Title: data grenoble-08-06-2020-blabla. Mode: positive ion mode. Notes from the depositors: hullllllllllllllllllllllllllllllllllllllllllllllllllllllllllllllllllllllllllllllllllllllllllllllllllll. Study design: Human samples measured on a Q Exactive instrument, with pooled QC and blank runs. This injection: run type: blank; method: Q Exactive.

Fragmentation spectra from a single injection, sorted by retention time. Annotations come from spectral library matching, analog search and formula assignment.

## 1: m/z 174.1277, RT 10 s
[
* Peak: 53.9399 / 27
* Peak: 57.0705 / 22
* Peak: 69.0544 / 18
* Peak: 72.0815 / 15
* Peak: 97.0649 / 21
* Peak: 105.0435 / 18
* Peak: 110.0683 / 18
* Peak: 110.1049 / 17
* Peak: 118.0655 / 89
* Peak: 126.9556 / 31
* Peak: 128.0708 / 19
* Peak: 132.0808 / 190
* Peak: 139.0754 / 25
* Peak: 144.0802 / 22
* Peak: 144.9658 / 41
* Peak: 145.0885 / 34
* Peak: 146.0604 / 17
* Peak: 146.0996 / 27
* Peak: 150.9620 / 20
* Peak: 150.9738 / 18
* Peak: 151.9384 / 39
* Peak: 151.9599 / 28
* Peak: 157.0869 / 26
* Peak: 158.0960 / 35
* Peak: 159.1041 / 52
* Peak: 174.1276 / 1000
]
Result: Likely formula C12H15N ([M+H]+, ion C12H16N+). (p = 0.98).
Structure candidates for C12H15N [M+H]+, most likely first: 2,2,4-Trimethyl-1,2-dihydroquinoline, CC1=CC(C)(C)Nc2ccccc21 (0.36); something else (0.64)
Peak assignments: 57.0705: C4H9+; 72.0815: C4H10N+; 118.0655: C8H8N+; 132.0808: C9H10N+; 145.0885: C10H11N+•; 159.1041: C11H13N+•; 174.1276: precursor

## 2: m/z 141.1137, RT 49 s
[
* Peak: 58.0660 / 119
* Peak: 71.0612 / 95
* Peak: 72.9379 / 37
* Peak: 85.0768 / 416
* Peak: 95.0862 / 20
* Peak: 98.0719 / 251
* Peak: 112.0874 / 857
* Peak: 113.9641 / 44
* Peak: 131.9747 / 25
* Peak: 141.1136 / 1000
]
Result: Methenamine, C6H12N4, [M+H]+, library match (level 2). SMILES C1N2CN3CN1CN(C2)C3. Class: Organoheterocyclic compounds / Triazinanes.
Peak assignments: 58.0660: C3H8N+; 71.0612: C3H7N2+; 85.0768: C4H9N2+; 98.0719: C4H8N3+; 112.0874: C5H10N3+; 141.1136: precursor

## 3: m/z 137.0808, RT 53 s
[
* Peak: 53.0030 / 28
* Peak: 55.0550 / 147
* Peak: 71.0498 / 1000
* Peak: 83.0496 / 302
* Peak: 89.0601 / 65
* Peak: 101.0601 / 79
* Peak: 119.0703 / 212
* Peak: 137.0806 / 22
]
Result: Composition C5H13O4+; not identified further. Likely class: Organooxygen compounds. (p = 1.00).
Peak assignments: 55.0550: C4H7+; 71.0498: C4H7O+; 83.0496: C5H7O+; 89.0601: C4H9O2+; 101.0601: C5H9O2+; 119.0703: C5H11O3+; 137.0806: precursor

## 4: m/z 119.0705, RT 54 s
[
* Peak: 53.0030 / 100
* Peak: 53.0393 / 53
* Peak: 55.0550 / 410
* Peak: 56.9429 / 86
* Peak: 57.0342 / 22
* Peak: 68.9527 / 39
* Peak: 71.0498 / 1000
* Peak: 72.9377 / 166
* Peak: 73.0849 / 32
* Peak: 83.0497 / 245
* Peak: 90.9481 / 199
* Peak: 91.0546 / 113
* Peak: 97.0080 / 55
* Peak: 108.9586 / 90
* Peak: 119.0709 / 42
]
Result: Composition C5H11O3+; not identified further. May be an in-source fragment. (p = 0.94).
Peak assignments: 53.0030: C3HO+; 53.0393: C4H5+; 55.0550: C4H7+; 71.0498: C4H7O+; 83.0497: C5H7O+; 119.0709: precursor

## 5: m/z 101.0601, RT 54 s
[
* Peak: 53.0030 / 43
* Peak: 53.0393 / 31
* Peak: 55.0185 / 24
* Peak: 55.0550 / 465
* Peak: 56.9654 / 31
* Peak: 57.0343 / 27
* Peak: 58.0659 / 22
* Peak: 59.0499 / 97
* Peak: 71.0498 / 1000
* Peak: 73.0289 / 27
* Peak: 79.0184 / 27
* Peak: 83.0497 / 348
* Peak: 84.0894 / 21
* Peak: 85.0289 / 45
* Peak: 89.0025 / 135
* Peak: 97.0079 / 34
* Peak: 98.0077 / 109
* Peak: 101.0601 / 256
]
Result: Composition C5H9O2+; not identified further. May be an in-source fragment. (p = 0.93).
Peak assignments: 53.0030: C3HO+; 55.0550: C4H7+; 59.0499: C3H7O+; 71.0498: C4H7O+; 83.0497: C5H7O+; 85.0289: C4H5O2+; 101.0601: precursor

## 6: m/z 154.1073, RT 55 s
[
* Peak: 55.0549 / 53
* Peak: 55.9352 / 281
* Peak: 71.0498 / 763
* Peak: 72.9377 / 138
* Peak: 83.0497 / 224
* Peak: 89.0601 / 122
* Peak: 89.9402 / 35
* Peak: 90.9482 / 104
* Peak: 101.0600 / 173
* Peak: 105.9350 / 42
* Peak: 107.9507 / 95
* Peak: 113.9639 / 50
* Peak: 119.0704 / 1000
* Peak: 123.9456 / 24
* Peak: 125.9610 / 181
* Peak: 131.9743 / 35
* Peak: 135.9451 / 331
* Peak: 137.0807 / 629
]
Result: Likely formula C5H12O4 ([M+NH4]+, ion C5H16NO4+). Likely class: Organooxygen compounds. (p = 1.00).
Structure candidates for C5H12O4 [M+NH4]+, most likely first: Pentaerythritol, OCC(CO)(CO)CO (0.49); 2-(hydroxymethyl)butane-1,1,4-triol, OCCC(CO)C(O)O (0.05); 2-Methylerythritol, CC(O)(CO)C(O)CO (0.05); something else (0.41)
Peak assignments: 55.0549: C4H7+; 71.0498: C4H7O+; 83.0497: C5H7O+; 89.0601: C4H9O2+; 101.0600: C5H9O2+; 119.0704: C5H11O3+; 137.0807: C5H13O4+

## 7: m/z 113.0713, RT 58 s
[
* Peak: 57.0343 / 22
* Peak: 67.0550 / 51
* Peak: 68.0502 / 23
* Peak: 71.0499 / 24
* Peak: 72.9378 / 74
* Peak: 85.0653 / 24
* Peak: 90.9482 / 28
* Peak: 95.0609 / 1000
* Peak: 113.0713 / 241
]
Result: Likely formula C5H8N2O ([M+H]+, ion C5H9N2O+). Likely class: Azoles. (p = 0.95).
Structure candidates for C5H8N2O [M+H]+, most likely first: OCCc1c[nH]cn1 (0.25); something else (0.75)
Peak assignments: 95.0609: C5H7N2+; 113.0713: precursor

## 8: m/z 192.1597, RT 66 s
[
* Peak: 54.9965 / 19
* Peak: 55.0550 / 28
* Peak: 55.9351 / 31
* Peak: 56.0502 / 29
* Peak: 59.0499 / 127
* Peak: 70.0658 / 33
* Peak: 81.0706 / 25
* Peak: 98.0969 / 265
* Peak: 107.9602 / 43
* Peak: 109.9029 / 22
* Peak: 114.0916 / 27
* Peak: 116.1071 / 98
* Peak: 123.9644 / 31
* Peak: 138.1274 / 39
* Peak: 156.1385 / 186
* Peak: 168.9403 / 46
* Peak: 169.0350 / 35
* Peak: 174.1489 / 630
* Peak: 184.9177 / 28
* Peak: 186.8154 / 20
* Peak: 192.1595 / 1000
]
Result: Triisopropanolamine, C9H21NO3, [M+H]+, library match (level 2). SMILES CC(O)CN(CC(C)O)CC(C)O.
Peak assignments: 59.0499: C3H7O+; 81.0706: C6H9+; 98.0969: C6H12N+; 114.0916: C6H12NO+; 116.1071: C6H14NO+; 138.1274: C9H16N+; 156.1385: C9H18NO+; 174.1489: C9H20NO2+; 192.1595: precursor
